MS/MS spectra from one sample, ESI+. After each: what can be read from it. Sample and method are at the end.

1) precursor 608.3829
87.045 15; 89.059 33 (C4H9O2+ (piece *CCOCCO)); 90.067 8; 133.087 100; 134.089 22; 160.105 9; 176.022 11; 177.113 42;
178.113 9; 221.139 20 (C10H21O5+ (piece *CCOCCOCCOCCOCCO)); 223.144 8; 239.144 13 (C17H19O+); 249.069 8; 265.160 9 (C19H21O+); 267.156 28; 327.198 8;
328.112 12; 344.043 8; 353.214 8; 367.215 12; 591.362 32 (C26H55O14+ (loss of NH3)); 608.379 11 (C26H58NO14+ precursor)
Assignment: HO-PEG13-OH, OCCOCCOCCOCCOCCOCCOCCOCCOCCOCCOCCOCCOCCO; C26H54O14, [M+NH4]+. No standard was run. Class: Organooxygen compounds. Confidence 0.97. RT 176 s.
Candidates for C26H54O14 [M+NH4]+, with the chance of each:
- HO-PEG13-OH, OCCOCCOCCOCCOCCOCCOCCOCCOCCOCCOCCOCCOCCO: 97%
- other: 3%

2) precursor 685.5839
107.091 2; 109.104 2; 111.045 2; 131.072 2; 135.113 2; 136.124 2; 147.116 2; 240.233 100 (C15H30NO+);
241.235 14; 242.239 3; 262.210 3; 267.169 2; 297.160 2; 325.068 2; 339.203 3; 343.292 15;
344.294 4; 365.276 5 (C16H37N4O5+); 564.352 2; 666.288 2
Assignment: Ion formula C38H77N4O6+; adduct and structure open. Confidence 0.97. RT 285 s.
Candidates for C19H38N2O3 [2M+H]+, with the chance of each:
- Lauramidopropyl betaine, CCCCCCCCCCCC(=O)NCCC[N+](C)(C)CC(=O)[O-]: 30%
- other: 70%

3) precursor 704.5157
85.101 5 (C6H13+); 87.046 5; 89.059 20 (C4H9O2+); 117.090 7; 133.085 56; 134.089 13; 141.164 9 (C10H21+); 175.095 6;
177.113 27; 185.189 7 (C12H25O+); 221.139 13 (C10H21O5+); 222.142 6; 227.128 10 (C12H19O4+); 229.215 15 (C14H29O2+); 283.173 7; 353.206 5;
379.307 5 (C20H43O6+); 605.423 100 (C32H61O10+ (loss of C2H13NO3)); 606.425 32; 607.430 11; 687.484 14; 704.513 26 (C34H74NO13+ precursor)
Assignment: Ion C34H74NO13+, likely [M+NH4]+ of C34H70O13; structure open. Class: Organooxygen compounds. Confidence 0.97. RT 352 s.
Candidates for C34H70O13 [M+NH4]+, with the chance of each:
- CCCCCCCCCCOCCOCCOCCOCCOCCOCCOCCOCCOCCOCCOCCOCCO: 45%
- other: 55%

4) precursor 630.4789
85.102 15 (C6H13+); 87.045 28 (C4H7O2+); 89.060 40 (C4H9O2+); 99.116 20 (C7H15+); 117.091 18 (C6H13O2+); 133.086 100; 155.177 28; 171.119 13;
177.113 30; 199.207 12 (C13H27O+); 221.137 30; 227.196 17; 239.152 17 (C13H21NO3+•); 283.173 11; 287.258 15 (C17H35O3+); 327.201 11 (C14H31O8+);
327.250 16; 415.224 13; 415.259 13; 459.281 12 (C20H43O11+); 613.451 41 (C31H65O11+ (loss of NH3)); 630.471 14
Assignment: Ion C31H68NO11+, likely [M+NH4]+ of C31H64O11; structure open. Class: Organooxygen compounds. Confidence 0.98. RT 374 s.
Candidates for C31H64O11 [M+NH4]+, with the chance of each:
- CCCCCCCCCCCOCCOCCOCCOCCOCCOCCOCCOCCOCCOCCO: 44%
- CCCCCC(CCCCC)OCCOCCOCCOCCOCCOCCOCCOCCOCCOCCO: 5%
- other: 51%

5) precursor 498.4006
86.105 8; 87.045 11 (C4H7O2+); 89.059 64 (C4H9O2+); 97.101 15 (C7H13+); 104.107 9; 113.131 10; 117.090 9 (C6H13O2+); 133.086 100;
149.101 7; 154.093 8; 155.180 8 (C11H23+); 175.111 8 (C12H15O+); 177.112 38; 184.073 9; 199.208 8; 243.232 13 (C15H31O2+);
249.158 7; 265.164 9 (C12H25O6+); 327.201 29 (C14H31O8+); 328.207 7; 481.372 19 (C25H53O8+ (loss of NH3)); 482.370 9 (C24H52NO8+ (loss of CH4))
Assignment: Ion C25H56NO8+, likely [M+NH4]+ of C25H52O8; structure open. Class: Organooxygen compounds. Confidence 0.91. RT 374 s.
Candidates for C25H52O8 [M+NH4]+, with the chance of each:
- CCCCCCCCCCCOCCOCCOCCOCCOCCOCCOCCO: 55%
- other: 45%

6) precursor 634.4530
89.060 27 (C4H9O2+); 121.066 29 (C8H9O+); 133.086 61; 147.080 26 (C10H11O+); 149.097 9; 163.113 9 (C11H15O+); 165.091 32 (C10H13O2+); 177.113 27;
191.109 7; 209.117 8 (C12H17O3+); 227.127 7; 247.206 93 (C17H27O+); 248.208 20; 273.220 13; 289.253 8; 291.232 100 (C19H31O2+);
292.236 18; 335.259 13 (C21H35O3+); 403.237 7; 491.283 10 (C24H43O10+); 617.422 17; 618.429 10
Assignment: Level 3: C33H60O10 | [M+NH4]+ | Nonoxynol-9 or isomer | CCCCCCCCCc1ccc(OCCOCCOCCOCCOCCOCCOCCOCCOCCO)cc1. (Benzenoids > Phenol ethers). RT 382 s.

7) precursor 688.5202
89.060 64 (C4H9O2+); 107.086 25 (C8H11+); 117.091 22 (C6H13O2+); 131.073 21; 133.086 100; 148.110 16; 177.114 51; 227.124 27;
257.246 18; 265.163 20 (C12H25O6+); 301.274 23 (C18H37O3+); 305.256 29; 348.249 16; 356.187 16; 589.430 89 (C32H61O9+ (loss of C2H13NO3)); 590.431 32;
591.441 18; 637.436 16; 671.487 26; 672.493 25 (C33H70NO12+ (loss of CH4)); 685.363 19; 688.523 45 (C34H74NO12+ precursor)
Assignment: Ion formula C34H74NO12+; adduct and structure open. Confidence 0.99. RT 392 s.

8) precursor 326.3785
184.206 2 (C12H26N+); 186.222 25 (C12H28N+); 187.225 3; 326.379 100 (C22H48N+ precursor)
Assignment: Didecyl-dimethylammonium, CCCCCCCCCC[N+](C)(C)CCCCCCCCCC or a close isomer (C22H48N, [M]+). Class: Organonitrogen compounds. Confidence 0.96. RT 394 s.
Candidates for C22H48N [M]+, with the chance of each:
- Didecyl-dimethylammonium, CCCCCCCCCC[N+](C)(C)CCCCCCCCCC: 96%
- other: 4%

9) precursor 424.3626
85.100 10 (C6H13+); 89.060 47; 90.062 8; 112.126 8; 131.079 8; 133.087 40; 134.088 8; 135.119 25;
137.137 15; 151.099 9; 162.102 9; 165.164 8 (C12H21+); 177.113 18; 195.124 18; 239.148 23 (C10H23O6+); 302.281 12;
322.310 100 (C21H40NO+); 323.314 41; 324.327 9 (C21H42NO+); 327.158 8; 393.197 8; 407.337 12 (C22H47O6+ (loss of NH3))
Assignment: Ion formula C22H50NO6+; adduct and structure open. Class: Organooxygen compounds. Confidence 1.00. RT 395 s.

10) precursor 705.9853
87.043 8; 89.060 40 (C4H9O2+); 102.068 7; 117.091 9 (C6H13O2+); 124.080 7; 133.086 100; 134.089 8; 144.077 17 (C5H10N3O2+);
155.099 7 (C5H13F2N2O+); 166.089 11; 175.097 7; 177.113 60; 188.104 14 (C7H14N3O3+); 210.115 11; 221.139 22; 283.175 14;
289.161 7; 333.188 17; 341.341 7; 377.215 23; 421.239 12; 701.388 7
Assignment: Ion C18H21BrF3KN5O14+; neutral C18H21BrF3N5O14, RDBE 9; structure open. RT 483 s.

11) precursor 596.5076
85.100 13 (C6H13+); 87.045 10 (C4H7O2+); 89.059 49; 97.099 8; 111.117 11 (C8H15+); 117.093 14; 133.085 100; 134.088 12;
155.180 9 (C11H23+); 169.193 14; 177.112 60; 195.123 16 (C8H19O5+); 221.138 11; 239.147 16; 253.287 10; 283.172 15;
297.317 10 (C20H41O+); 327.202 28 (C14H31O8+); 341.342 16; 385.364 8; 579.482 27 (C32H67O8+ (loss of NH3)); 580.484 13
Assignment: Ion C32H70NO8+, likely [M+NH4]+ of C32H66O8; structure open. Confidence 0.95. RT 505 s.
Candidates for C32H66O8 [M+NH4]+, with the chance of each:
- CCCCCCCCCCCCCCCCCCOCCOCCOCCOCCOCCOCCOCCO: 52%
- other: 48%

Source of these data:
Species: Homo sapiens
MS platform: maXis
Study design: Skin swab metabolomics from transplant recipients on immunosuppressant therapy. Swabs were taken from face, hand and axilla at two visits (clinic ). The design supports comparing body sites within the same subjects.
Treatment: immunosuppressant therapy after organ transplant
Clinical group: transplant recipients, chronic illness
Method: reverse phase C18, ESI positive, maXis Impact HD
Extract: methanol 100%
Material: hand skin swab
Side: Left
Time: clinic visit
Dataset: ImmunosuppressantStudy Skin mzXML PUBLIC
